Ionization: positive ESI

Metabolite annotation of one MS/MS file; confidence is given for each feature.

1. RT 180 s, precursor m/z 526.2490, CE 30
509.404 4
353.071 32 C12H17O12+ loss of C10H23NO
335.061 11
317.051 17
226.862 4
226.856 14
226.849 18
226.846 17
226.843 6
226.839 7
177.039 9 C6H9O6+
159.029 35 C6H7O5+
141.018 100 C6H5O4+
139.148 4
131.034 4 C5H7O4+
113.023 7 C5H5O3+
103.039 5 C4H7O3+
97.028 4
95.013 6 C5H3O2+
89.060 7 C4H9O2+
85.028 37 C4H5O2+
83.086 10 C6H11+
Call: C22H40NO13+; most likely C22H36O13 as [M+NH4]+. No structure assigned. Confidence 0.95.

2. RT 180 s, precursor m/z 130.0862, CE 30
130.086 95 C6H12NO2+ (precursor)
84.081 15 C5H10N+ loss of CH2O2
84.044 5 C4H6NO+ loss of C2H6O
74.097 19 C4H12N+ loss of C2O2
70.065 100 C4H8N+ loss of C2H4O2
57.070 17 C4H9+ loss of C2H3NO2
Call: Composition C6H12NO2+; not identified further. Confidence 1.00.

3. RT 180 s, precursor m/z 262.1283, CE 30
262.128 100 C11H20NO6+ (precursor)
226.853 3
226.849 3
218.139 5 C10H20NO4+ loss of CO2
203.055 4 C8H11O6+ loss of C3H9N
144.102 10 C7H14NO2+ loss of C4H6O4
137.060 2
126.022 8
103.039 4 C4H7O3+ loss of C7H13NO3
85.028 78 C4H5O2+ loss of C7H15NO4
60.081 12 C3H10N+
59.073 5
Call: [M+H]+ of CAR 4:1;O2, C11H19NO6 (rule-based lipid annotation).
